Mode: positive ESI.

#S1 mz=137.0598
strong (>30%): 81.0342 [C5H5O+ (loss of C3H4O)] 91.0548 [C7H7+ (loss of CH2O2)] 119.0494 [C8H7O+ (loss of H2O)] 127.0392 137.0596 [C8H9O2+ precursor]
medium (5-30%): 79.0549 [C6H7+ (loss of C2H2O2)] 81.0705 [C6H9+ (loss of C2O2)] 93.0704 [C7H9+ (loss of CO2)] 95.0498 [C6H7O+ (loss of C2H2O)] 107.0496 [C7H7O+ (loss of CH2O)] 109.0288 [C6H5O2+ (loss of C2H4)] 109.0653 [C7H9O+ (loss of CO)] 121.0286 [C7H5O2+ (loss of CH4)] 122.0368
Interpretation: Ion formula C8H9O2+; adduct and structure open. RT = 268 s

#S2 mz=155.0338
strong (>30%): 71.0499 [C4H7O+ (loss of C3O3)] 81.0341 [C5H5O+ (loss of C2H2O3)] 99.0446 [C5H7O2+ (loss of C2O2)] 109.0288 [C6H5O2+ (loss of CH2O2)]
medium (5-30%): 70.0658 72.9378 83.0133 [C4H3O2+ (loss of C3H4O2)] 90.9482 113.9640 127.0392 [C6H7O3+ (loss of CO)] 131.9744 137.0235 [C7H5O3+ (loss of H2O)] 155.0339 [C7H7O4+ precursor]
weak (<5%): 127.0867
Interpretation: Level 2: patulin | C7H6O4 | [M+H]+ | O=C1C=C2C(=CCOC2O)O1. RT = 272 s

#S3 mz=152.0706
strong (>30%): 81.0342 [C5H5O+ (loss of C3H5NO)] 107.0496 [C7H7O+ (loss of CH3NO)] 110.0604 [C6H8NO+ (loss of C2H2O)] 134.0603 [C8H8NO+ (loss of H2O)] 152.0705 [C8H10NO2+ precursor]
medium (5-30%): 92.9001 93.0702 [C7H9+ (loss of CHNO2)] 95.0497 [C6H7O+ (loss of C2H3NO)] 106.0655 [C7H8N+ (loss of CH2O2)] 107.0860 109.1015 124.0757 [C7H10NO+ (loss of CO)] 135.0441 [C8H7O2+ (loss of NH3)] 135.0806
Interpretation: Ion formula C8H10NO2+; adduct and structure open. RT = 273 s

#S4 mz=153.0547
strong (>30%): 107.0495 [C7H7O+ (loss of CH2O2)] 135.0442 [C8H7O2+ (loss of H2O)]
medium (5-30%): 79.0548 [C6H7+ (loss of C2H2O3)] 81.0706 [C6H9+ (loss of C2O3)] 93.0705 95.0498 [C6H7O+ (loss of C2H2O2)] 107.0861 111.0444 [C6H7O2+ (loss of C2H2O)] 125.0235 [C6H5O3+ (loss of C2H4)] 125.0600 [C7H9O2+ (loss of CO)] 153.0541 [C8H9O3+ precursor]
weak (<5%): 97.0654 [C6H9O+ (loss of C2O2)]
Interpretation: Ion formula C8H9O3+; adduct and structure open. RT = 274 s

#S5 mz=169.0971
strong (>30%): 70.0658 [C4H8N+ (loss of C4H5NO2)] 111.0444 [C6H7O2+ (loss of C2H6N2)] 169.0973 [C8H13N2O2+ precursor]
medium (5-30%): 72.0451 [C3H6NO+ (loss of C5H7NO)] 81.0705 [C6H9+ (loss of C2H4N2O2)] 96.0813 [C6H10N+ (loss of C2H3NO2)] 98.0606 [C5H8NO+ (loss of C3H5NO)] 109.0652 [C7H9O+ (loss of CH4N2O)] 109.1015 123.1169 125.0600 [C7H9O2+ (loss of CH4N2)] 141.1024 [C7H13N2O+ (loss of CO)] 151.0390
weak (<5%): 95.0495 [C6H7O+ (loss of C2H6N2O)]
Interpretation: Ion formula C8H13N2O2+; adduct and structure open. RT = 276 s

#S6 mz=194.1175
strong (>30%): 135.0441 [C8H7O2+ (loss of C3H9N)] 194.1176 [C11H16NO2+ precursor]
medium (5-30%): 107.0495 [C7H7O+ (loss of C4H9NO)]
Interpretation: Ion formula C11H16NO2+; adduct and structure open. RT = 278 s

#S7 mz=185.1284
strong (>30%): 86.0970 [C5H12N+ (loss of C4H5NO2)] 140.1070 [C8H14NO+ (loss of CH3NO)] 185.1285 [C9H17N2O2+ precursor]
medium (5-30%): 70.0658 [C4H8N+] 72.0450 [C3H6NO+] 84.0450 [C4H6NO+] 112.1124 [C7H14N+ (loss of C2H3NO2)] 114.0917 [C6H12NO+ (loss of C3H5NO)] 116.9723 117.9798 125.0235 144.0656 157.0327 157.1337 [C8H17N2O+ (loss of CO)]
Interpretation: Ion formula C9H17N2O2+; adduct and structure open. RT = 279 s

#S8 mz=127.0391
strong (>30%): 81.0340 [C5H5O+ (loss of CH2O2)] 109.0287 [C6H5O2+ (loss of H2O)] 127.0391 [C6H7O3+ precursor]
medium (5-30%): 85.0514
weak (<5%): 99.0444 [C5H7O2+ (loss of CO)]
Interpretation: Ion formula C6H7O3+; adduct and structure open. RT = 279 s

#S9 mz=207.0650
strong (>30%): 105.0703 [C8H9+] 133.0651 [C9H9O+ (loss of C2H2O3)] 161.0599 [C10H9O2+ (loss of CH2O2)] 189.0544 [C11H9O3+ (loss of H2O)] 207.0648 [C11H11O4+ precursor]
medium (5-30%): 79.0551 [C6H7+] 91.0551 [C7H7+] 93.0708 [C7H9+] 119.0500 [C8H7O+ (loss of C3H4O3)] 121.0656 [C8H9O+ (loss of C3H2O3)] 147.0445 [C9H7O2+ (loss of C2H4O2)] 149.0605 [C9H9O2+ (loss of C2H2O2)] 179.0703 [C10H11O3+ (loss of CO)] 179.1180
Interpretation: Ion formula C11H11O4+; adduct and structure open. RT = 280 s

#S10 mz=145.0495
strong (>30%): 99.0445 [C5H7O2+ (loss of CH2O2)]
medium (5-30%): 71.0498 [C4H7O+ (loss of C2H2O3)] 81.0341 [C5H5O+ (loss of CH2O2 + H2O)] 84.0450 85.0290 [C4H5O2+ (loss of C2H4O2)] 85.0483 122.0195 127.0391 [C6H7O3+ (loss of H2O)] 145.0496 [C6H9O4+ precursor]
Interpretation: Ion formula C6H9O4+; adduct and structure open. RT = 281 s

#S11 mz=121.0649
strong (>30%): 91.0548 [C7H7+ (loss of CH2O)] 93.0704 [C7H9+ (loss of CO)] 103.0547 [C8H7+ (loss of H2O)] 121.0651 [C8H9O+ precursor]
medium (5-30%): 95.0496 [C6H7O+ (loss of C2H2)]
weak (<5%): 84.9603 105.0452
Interpretation: Ion formula C8H9O+; adduct and structure open. RT = 282 s

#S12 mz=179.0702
strong (>30%): 119.0495 [C8H7O+ (loss of C2H4O2)] 133.0650 [C9H9O+ (loss of CH2O2)] 137.0598 [C8H9O2+ (loss of C2H2O)] 161.0597 [C10H9O2+ (loss of H2O)]
medium (5-30%): 91.0549 [C7H7+ (loss of C3H4O3)] 95.0498 [C6H7O+ (loss of C4H4O2)] 95.0861 [C7H11+ (loss of C3O3)] 105.0702 [C8H9+ (loss of C2H2O3)] 107.0496 [C7H7O+ (loss of C3H4O2)] 147.0441 [C9H7O2+ (loss of CH4O)] 151.0392 [C8H7O3+ (loss of C2H4)] 151.0761 [C9H11O2+ (loss of CO)] 161.0235 179.0697 [C10H11O3+ precursor]
Interpretation: Ion formula C10H11O3+; adduct and structure open. May be an in-source fragment of S9. RT = 283 s

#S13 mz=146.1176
strong (>30%): 86.0970 [C5H12N+ (loss of C2H4O2)] 100.0479 104.1075 [C5H14NO+ (loss of C2H2O)] 118.0655
medium (5-30%): 72.0452 [C3H6NO+ (loss of C4H10O)] 84.0451 [C4H6NO+ (loss of C3H10O)] 87.0810 [C5H11O+ (loss of C2H5NO)] 99.0446 100.0762 [C5H10NO+ (loss of C2H6O)] 100.1125 [C6H14N+ (loss of CH2O2)] 118.9676 128.0419 128.1072 [C7H14NO+ (loss of H2O)] 146.1176 [C7H16NO2+ precursor]
Interpretation: Ion formula C7H16NO2+; adduct and structure open. RT = 288 s

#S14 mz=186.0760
strong (>30%): 84.0450 [C4H6NO+] 85.0291 [C4H5O2+] 114.0553 [C5H8NO2+ (loss of C3H4O2)] 126.0552 [C6H8NO2+ (loss of C2H4O2)] 140.1432 186.0759 [C8H12NO4+ precursor]
medium (5-30%): 70.0657 [C4H8N+] 84.0814 [C5H10N+] 86.0971 [C5H12N+ (loss of C3O4)] 96.0448 [C5H6NO+ (loss of C3H6O3)] 98.0604 [C5H8NO+ (loss of C3H4O3)] 112.0221 138.0549 [C7H8NO2+ (loss of CH4O2)] 144.0656 [C6H10NO3+ (loss of C2H2O)]
Interpretation: Ion formula C8H12NO4+; adduct and structure open. RT = 288 s

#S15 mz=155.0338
strong (>30%): 71.0499 [C4H7O+ (loss of C3O3)] 81.0341 [C5H5O+ (loss of C2H2O3)] 99.0445 [C5H7O2+ (loss of C2O2)] 109.0288 [C6H5O2+ (loss of CH2O2)] 155.0339 [C7H7O4+ precursor]
medium (5-30%): 72.9378 83.0133 [C4H3O2+ (loss of C3H4O2)] 90.9482 113.9639 127.0391 [C6H7O3+ (loss of CO)] 131.9744 137.0234 [C7H5O3+ (loss of H2O)]
weak (<5%): 70.0659 127.0867
Interpretation: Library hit: patulin; C7H6O4; [M+H]+; O=C1C=C2C(=CCOC2O)O1. A positional isomer or stereoisomer could give the same spectrum. RT = 296 s

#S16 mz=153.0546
strong (>30%): 107.0496 [C7H7O+ (loss of CH2O2)] 135.0443 [C8H7O2+ (loss of H2O)]
medium (5-30%): 79.0549 [C6H7+ (loss of C2H2O3)] 93.0704 95.0496 [C6H7O+ (loss of C2H2O2)] 107.0860 111.0445 [C6H7O2+ (loss of C2H2O)] 125.0238 [C6H5O3+ (loss of C2H4)] 125.0601 [C7H9O2+ (loss of CO)] 153.0540 [C8H9O3+ precursor]
weak (<5%): 81.0707 [C6H9+ (loss of C2O3)] 97.0654 [C6H9O+ (loss of C2O2)] 135.1169
Interpretation: Ion formula C8H9O3+; adduct and structure open. RT = 297 s

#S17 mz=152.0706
strong (>30%): 107.0495 [C7H7O+ (loss of CH3NO)] 110.0605 [C6H8NO+ (loss of C2H2O)] 152.0706 [C8H10NO2+ precursor]
medium (5-30%): 79.0549 [C6H7+ (loss of C2H3NO2)] 81.0340 [C5H5O+ (loss of C3H5NO)] 92.9001 93.0703 [C7H9+ (loss of CHNO2)] 95.0497 [C6H7O+ (loss of C2H3NO)] 107.0860 109.1015 124.0757 [C7H10NO+ (loss of CO)] 134.0605 [C8H8NO+ (loss of H2O)] 135.0442 [C8H7O2+ (loss of NH3)] 135.0807
Interpretation: Ion formula C8H10NO2+; adduct and structure open. RT = 298 s

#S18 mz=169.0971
strong (>30%): 70.0659 [C4H8N+ (loss of C4H5NO2)] 111.0445 [C6H7O2+ (loss of C2H6N2)] 169.0973 [C8H13N2O2+ precursor]
medium (5-30%): 72.0451 [C3H6NO+ (loss of C5H7NO)] 81.0706 [C6H9+ (loss of C2H4N2O2)] 98.0605 [C5H8NO+ (loss of C3H5NO)] 109.1014 123.1170 125.0600 [C7H9O2+ (loss of CH4N2)] 133.1016 141.1021 [C7H13N2O+ (loss of CO)] 151.0392
weak (<5%): 96.0811 [C6H10N+ (loss of C2H3NO2)] 123.0806
Interpretation: Ion formula C8H13N2O2+; adduct and structure open. RT = 300 s

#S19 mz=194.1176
strong (>30%): 135.0442 [C8H7O2+ (loss of C3H9N)] 194.1177 [C11H16NO2+ precursor]
medium (5-30%): 107.0495 [C7H7O+ (loss of C4H9NO)]
Interpretation: Ion formula C11H16NO2+; adduct and structure open. RT = 302 s

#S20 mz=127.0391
strong (>30%): 81.0340 [C5H5O+ (loss of CH2O2)] 109.0287 [C6H5O2+ (loss of H2O)] 127.0392 [C6H7O3+ precursor]
medium (5-30%): 85.0514
weak (<5%): 99.0445 [C5H7O2+ (loss of CO)]
Interpretation: Ion formula C6H7O3+; adduct and structure open. RT = 302 s

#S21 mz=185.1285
strong (>30%): 70.0658 [C4H8N+] 84.0450 [C4H6NO+] 86.0970 [C5H12N+ (loss of C4H5NO2)] 112.1124 [C7H14N+ (loss of C2H3NO2)] 116.9721 140.1069 [C8H14NO+ (loss of CH3NO)] 185.1284 [C9H17N2O2+ precursor]
medium (5-30%): 114.0915 [C6H12NO+ (loss of C3H5NO)] 114.9563 117.9801 125.0235 144.0660 157.0326 157.1336 [C8H17N2O+ (loss of CO)]
Interpretation: Ion formula C9H17N2O2+; adduct and structure open. RT = 303 s

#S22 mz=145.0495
strong (>30%): 99.0445 [C5H7O2+ (loss of CH2O2)]
medium (5-30%): 71.0498 [C4H7O+ (loss of C2H2O3)] 81.0341 [C5H5O+ (loss of CH2O2 + H2O)] 84.0450 85.0290 [C4H5O2+ (loss of C2H4O2)] 85.0483 122.0195 127.0392 [C6H7O3+ (loss of H2O)] 145.0497 [C6H9O4+ precursor]
weak (<5%): 83.0134 [C4H3O2+ (loss of C2H6O2)]
Interpretation: Ion formula C6H9O4+; adduct and structure open. RT = 305 s

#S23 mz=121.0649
strong (>30%): 91.0548 [C7H7+ (loss of CH2O)] 93.0704 [C7H9+ (loss of CO)] 103.0546 [C8H7+ (loss of H2O)] 121.0650 [C8H9O+ precursor]
medium (5-30%): 95.0496 [C6H7O+ (loss of C2H2)]
weak (<5%): 84.9603 105.0451
Interpretation: Ion formula C8H9O+; adduct and structure open. RT = 306 s

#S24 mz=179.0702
strong (>30%): 119.0494 [C8H7O+ (loss of C2H4O2)] 133.0651 [C9H9O+ (loss of CH2O2)] 137.0598 [C8H9O2+ (loss of C2H2O)] 161.0598 [C10H9O2+ (loss of H2O)] 179.0697 [C10H11O3+ precursor]
medium (5-30%): 91.0548 [C7H7+ (loss of C3H4O3)] 95.0496 [C6H7O+ (loss of C4H4O2)] 105.0704 [C8H9+ (loss of C2H2O3)] 107.0495 [C7H7O+ (loss of C3H4O2)] 123.0441 [C7H7O2+ (loss of C3H4O)] 147.0441 [C9H7O2+ (loss of CH4O)] 151.0390 [C8H7O3+ (loss of C2H4)] 151.0755 [C9H11O2+ (loss of CO)] 161.0237
Interpretation: Ion formula C10H11O3+; adduct and structure open. RT = 307 s

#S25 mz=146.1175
strong (>30%): 86.0970 [C5H12N+ (loss of C2H4O2)] 100.0479 104.1074 [C5H14NO+ (loss of C2H2O)] 118.0654
medium (5-30%): 72.0450 [C3H6NO+ (loss of C4H10O)] 84.0450 [C4H6NO+ (loss of C3H10O)] 87.0810 [C5H11O+ (loss of C2H5NO)] 99.0446 100.0761 [C5H10NO+ (loss of C2H6O)] 100.1126 [C6H14N+ (loss of CH2O2)] 118.9678 128.0418 128.1071 [C7H14NO+ (loss of H2O)] 146.1174 [C7H16NO2+ precursor]
Interpretation: Ion formula C7H16NO2+; adduct and structure open. RT = 311 s

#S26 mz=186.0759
strong (>30%): 84.0450 [C4H6NO+] 85.0290 [C4H5O2+] 114.0553 [C5H8NO2+ (loss of C3H4O2)] 126.0551 [C6H8NO2+ (loss of C2H4O2)] 140.1431 186.0762 [C8H12NO4+ precursor]
medium (5-30%): 70.0658 [C4H8N+] 84.0813 [C5H10N+] 86.0972 [C5H12N+ (loss of C3O4)] 96.0446 [C5H6NO+ (loss of C3H6O3)] 98.0604 [C5H8NO+ (loss of C3H4O3)] 138.0551 [C7H8NO2+ (loss of CH4O2)] 140.0707 [C7H10NO2+ (loss of CH2O2)] 144.0655 [C6H10NO3+ (loss of C2H2O)]
Interpretation: Ion formula C8H12NO4+; adduct and structure open. RT = 314 s

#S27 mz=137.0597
strong (>30%): 81.0342 [C5H5O+ (loss of C3H4O)] 91.0548 [C7H7+ (loss of CH2O2)] 127.0392 137.0597 [C8H9O2+ precursor]
medium (5-30%): 79.0549 [C6H7+ (loss of C2H2O2)] 81.0705 [C6H9+ (loss of C2O2)] 93.0704 [C7H9+ (loss of CO2)] 94.0416 95.0496 [C6H7O+ (loss of C2H2O)] 95.0861 109.0288 [C6H5O2+ (loss of C2H4)] 109.0651 [C7H9O+ (loss of CO)] 119.0494 [C8H7O+ (loss of H2O)] 122.0364
Interpretation: Ion formula C8H9O2+; adduct and structure open. RT = 316 s

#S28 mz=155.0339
strong (>30%): 71.0499 [C4H7O+ (loss of C3O3)] 81.0341 [C5H5O+ (loss of C2H2O3)] 99.0445 [C5H7O2+ (loss of C2O2)] 109.0288 [C6H5O2+ (loss of CH2O2)] 155.0340 [C7H7O4+ precursor]
medium (5-30%): 70.0658 72.9378 83.0134 [C4H3O2+ (loss of C3H4O2)] 90.9483 113.9640 127.0392 [C6H7O3+ (loss of CO)] 131.9744 137.0235 [C7H5O3+ (loss of H2O)]
weak (<5%): 127.0869
Interpretation: [M+H]+ of patulin (C7H6O4); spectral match. O1CC=C2OC(=O)C=C2C1O Regioisomers cannot be ruled out by MS2. RT = 320 s

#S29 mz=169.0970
strong (>30%): 70.0658 [C4H8N+ (loss of C4H5NO2)] 111.0444 [C6H7O2+ (loss of C2H6N2)] 169.0973 [C8H13N2O2+ precursor]
medium (5-30%): 72.0452 [C3H6NO+ (loss of C5H7NO)] 81.0705 [C6H9+ (loss of C2H4N2O2)] 98.0605 [C5H8NO+ (loss of C3H5NO)] 109.0652 [C7H9O+ (loss of CH4N2O)] 109.1015 123.1173 125.0600 [C7H9O2+ (loss of CH4N2)] 133.1010 141.1022 [C7H13N2O+ (loss of CO)] 151.0391
weak (<5%): 96.0812 [C6H10N+ (loss of C2H3NO2)]
Interpretation: Ion formula C8H13N2O2+; adduct and structure open. RT = 323 s

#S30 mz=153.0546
strong (>30%): 107.0496 [C7H7O+ (loss of CH2O2)] 135.0442 [C8H7O2+ (loss of H2O)]
medium (5-30%): 79.0549 [C6H7+ (loss of C2H2O3)] 93.0706 107.0858 111.0445 [C6H7O2+ (loss of C2H2O)] 125.0239 [C6H5O3+ (loss of C2H4)] 125.0601 [C7H9O2+ (loss of CO)] 153.0541 [C8H9O3+ precursor]
weak (<5%): 81.0705 [C6H9+ (loss of C2O3)] 83.0134 [C4H3O2+ (loss of C4H6O)] 95.0498 [C6H7O+ (loss of C2H2O2)]
Interpretation: Ion formula C8H9O3+; adduct and structure open. RT = 323 s

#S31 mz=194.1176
strong (>30%): 135.0441 [C8H7O2+ (loss of C3H9N)] 194.1177 [C11H16NO2+ precursor]
medium (5-30%): 107.0495 [C7H7O+ (loss of C4H9NO)]
Interpretation: Ion formula C11H16NO2+; adduct and structure open. RT = 326 s

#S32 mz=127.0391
strong (>30%): 81.0340 [C5H5O+ (loss of CH2O2)] 109.0287 [C6H5O2+ (loss of H2O)] 127.0391 [C6H7O3+ precursor]
medium (5-30%): 85.0514
weak (<5%): 99.0445 [C5H7O2+ (loss of CO)]
Interpretation: Ion formula C6H7O3+; adduct and structure open. RT = 326 s

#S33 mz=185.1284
strong (>30%): 86.0970 [C5H12N+ (loss of C4H5NO2)] 140.1070 [C8H14NO+ (loss of CH3NO)] 185.1284 [C9H17N2O2+ precursor]
medium (5-30%): 70.0659 [C4H8N+] 84.0450 [C4H6NO+] 112.1124 [C7H14N+ (loss of C2H3NO2)] 114.0916 [C6H12NO+ (loss of C3H5NO)] 116.9723 117.9800 125.0236 132.9671 144.0657 157.0328 157.1336 [C8H17N2O+ (loss of CO)]
Interpretation: Ion formula C9H17N2O2+; adduct and structure open. RT = 327 s

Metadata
Acquired on: Q Exactive
Study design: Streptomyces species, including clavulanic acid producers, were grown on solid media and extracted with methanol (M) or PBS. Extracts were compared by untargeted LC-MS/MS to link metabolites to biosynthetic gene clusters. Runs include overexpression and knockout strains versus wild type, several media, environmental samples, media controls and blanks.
Run details: run type: blank
Dataset: Comparative genomics metabolomics analysis of Streptomyces species
